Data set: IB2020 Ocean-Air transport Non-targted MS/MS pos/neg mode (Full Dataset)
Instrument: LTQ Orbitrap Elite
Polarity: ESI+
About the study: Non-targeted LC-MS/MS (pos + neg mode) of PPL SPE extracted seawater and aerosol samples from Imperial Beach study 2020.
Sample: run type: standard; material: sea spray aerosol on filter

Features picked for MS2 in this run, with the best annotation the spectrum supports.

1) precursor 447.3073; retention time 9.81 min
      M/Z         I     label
  359.291       723 C22H40NaO2+ (C3H4O3 lost)
  385.307       227 C24H42NaO2+ (CH2O3 lost)
  429.296       337 C25H42NaO4+ (H2O lost)
  447.307       999 C25H44NaO5+ (precursor)
Interpretation: Likely formula C25H44O5 ([M+Na]+, ion C25H44NaO5+). Confidence 0.93.

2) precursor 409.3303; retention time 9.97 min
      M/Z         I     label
   95.085       308  C7H11+
  109.101       679  C8H13+
  111.116       308  C8H15+
  121.101       371  C9H13+
  123.080       331 C8H11O+
  123.116       999  C9H15+
  137.132       298 C10H17+
  151.148       360 C11H19+
  345.313       395 C24H41O+ (CH2O2 + H2O lost)
  373.309       717 C25H41O2+ (2 H2O lost)
Interpretation: Likely formula C25H44O4 ([M+H]+, ion C25H45O4+). Confidence 0.85.

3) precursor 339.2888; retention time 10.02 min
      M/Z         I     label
   95.085       162  C7H11+
  109.101       509  C8H13+
  123.116       301  C9H15+
  137.132       145 C10H17+
  149.132       247 C11H17+
  151.148       405 C11H19+
  163.148       185 C12H19+
  191.179       180
  303.268       209 C21H35O+ (2 H2O lost)
  321.278       999 C21H37O2+ (H2O lost)
Interpretation: Level 3: related to FA 18:2, with +C3H6O (+58.0419 Da). Likely C21H38O3, observed as [M+H]+. Treat the relationship as a lead only.

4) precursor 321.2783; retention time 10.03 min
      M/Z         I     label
  109.101       135  C8H13+
  121.101        90  C9H13+
  137.096       285 C9H13O+
  139.111       136 C9H15O+
  149.132       101 C11H17+
  151.111        91 C10H15O+
  179.143       113 C12H19O+
  235.205       120 C16H27O+ (C5H10O lost)
  303.267       135 C21H35O+ (H2O lost)
  321.279       999 C21H37O2+ (precursor)
Interpretation: Ion formula C21H37O2+; adduct and structure open. Confidence 0.97. Co-elutes with 3, which gives this ion as a fragment: possibly formed in the source.

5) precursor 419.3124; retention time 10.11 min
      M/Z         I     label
  111.005        26 C3H4NaO3+
  331.296       482 C21H40NaO+ (C3H4O3 lost)
  357.312       130 C23H42NaO+ (CH2O3 lost)
  373.306        21 C23H42NaO2+ (CH2O2 lost)
  401.302       395 C24H42NaO3+ (H2O lost)
  419.313       999 C24H44NaO4+ (precursor)
Interpretation: Likely formula C24H44O4 ([M+Na]+, ion C24H44NaO4+). Confidence 0.98.

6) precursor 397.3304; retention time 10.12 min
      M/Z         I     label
   95.085       276  C7H11+
  109.101       999  C8H13+
  111.116       140  C8H15+
  123.116       385  C9H15+
  137.132       292 C10H17+
  150.103       151 C10H14O+•
  151.148       628 C11H19+
  191.179       229 C14H23+
  333.314       153 C23H41O+ (CH2O2 + H2O lost)
  379.314       168
Interpretation: Likely formula C24H44O4 ([M+H]+, ion C24H45O4+). Confidence 0.81.

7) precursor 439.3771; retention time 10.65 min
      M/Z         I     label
   83.085       160  C6H11+
   95.085       329  C7H11+
   97.101       176  C7H13+
  101.059       226 C5H9O2+
  109.101       999  C8H13+
  111.116       176  C8H15+
  123.116       444  C9H15+
  137.132       330 C10H17+
  151.148       602 C11H19+
  353.246       201
Interpretation: Likely formula C27H50O4 ([M+H]+, ion C27H51O4+). Confidence 0.81.

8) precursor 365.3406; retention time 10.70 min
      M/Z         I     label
   83.085       244  C6H11+
   95.085       434  C7H11+
  109.101       680  C8H13+
  113.060       271 C6H9O2+
  123.080       279 C8H11O+
  123.117       999  C9H15+
  137.132       262 C10H17+
  149.132       270 C11H17+
  151.148       318 C11H19+
  365.340       268 C24H45O2+ (precursor)
Interpretation: Likely formula C24H44O2 ([M+H]+, ion C24H45O2+). Confidence 0.77.

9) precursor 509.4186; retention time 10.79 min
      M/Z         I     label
   97.101       384  C7H13+
  109.101       999  C8H13+
  111.116       373  C8H15+
  123.116       600  C9H15+
  137.096       386 C9H13O+
  151.147       602 C11H19+
  155.106       540 C9H15O2+
  227.125       340
  455.387       446 C31H51O2+ (3 H2O lost)
  473.396       490 C31H53O3+ (2 H2O lost)
Interpretation: Ion formula probably C31H57O5+. Confidence 0.65.

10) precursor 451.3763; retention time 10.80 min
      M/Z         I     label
  109.101       310  C8H13+
  123.116       510  C9H15+
  151.111       999 C10H15O+
  209.153       245 C13H21O2+
  237.184       299 C15H25O2+
  251.200       285 C16H27O2+
  279.231       233 C18H31O2+
  293.247       314 C19H33O2+
  405.371       785 C27H49O2+ (CH2O2 lost)
  433.365       384 C28H49O3+ (H2O lost)
Interpretation: Ion formula C28H51O4+; adduct and structure open. Confidence 0.99.

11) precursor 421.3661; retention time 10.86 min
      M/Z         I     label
   95.085       409  C7H11+
  109.101       999  C8H13+
  111.116       351  C8H15+
  123.116       684  C9H15+
  135.116       355 C10H15+
  137.132       464 C10H17+
  149.132       322 C11H17+
  151.148       744 C11H19+
  403.355       407 C27H47O2+ (H2O lost)
  421.368       463 C27H49O3+ (precursor)
Interpretation: Ion formula C27H49O3+; adduct and structure open. Confidence 0.95.

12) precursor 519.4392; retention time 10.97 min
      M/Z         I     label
   95.085       297  C7H11+
  109.101       512  C8H13+
  111.116       222  C8H15+
  123.080       999 C8H11O+
  123.116       536  C9H15+
  137.096       288 C9H13O+
  137.132       281 C10H17+
  149.132       244 C11H17+
  151.148       260 C11H19+
  501.433       264
Interpretation: Ion formula C33H59O4+; adduct and structure open. Confidence 0.90.

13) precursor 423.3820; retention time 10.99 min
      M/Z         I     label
   95.085       337  C7H11+
   97.101       275  C7H13+
  109.101       806  C8H13+
  111.116       291  C8H15+
  123.116       595  C9H15+
  137.132       369 C10H17+
  149.132       234 C11H17+
  151.147       651 C11H19+
  163.147       271 C12H19+
  405.371       999 C27H49O2+ (H2O lost)
Interpretation: Ion formula C27H51O3+; adduct and structure open. Confidence 0.93.

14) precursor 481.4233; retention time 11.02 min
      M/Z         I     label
   83.085       221  C6H11+
   95.085       345  C7H11+
   97.101       244  C7H13+
  101.059       145
  109.101       999  C8H13+
  111.116       225  C8H15+
  123.116       536  C9H15+
  137.132       347 C10H17+
  151.148       640 C11H19+
  165.163       150 C12H21+
Interpretation: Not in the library, but it fragments like Protopanaxatriol (CC(C)=CCCC(C)(O)C1CCC2(C)C1C(O)CC1C3(C)CCC(O)C(C)(C)C3C(O)CC12C) offset by +4.0313 = +H4. So [M+H]+ of C30H56O4. The link is tentative.

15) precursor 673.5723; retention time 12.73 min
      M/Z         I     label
  121.043        62
  123.041       231
  125.022        81
  501.462       654 C32H62NaO2+
  559.504       950 C35H68NaO3+
  573.519       999 C36H70NaO3+
  599.533        81
  613.545       104
  615.524       137
  673.572       582 C41H78NaO5+ (precursor)
Interpretation: Ion formula C41H78NaO5+; adduct and structure open. This ion alone may not settle the call. Confidence 0.95.
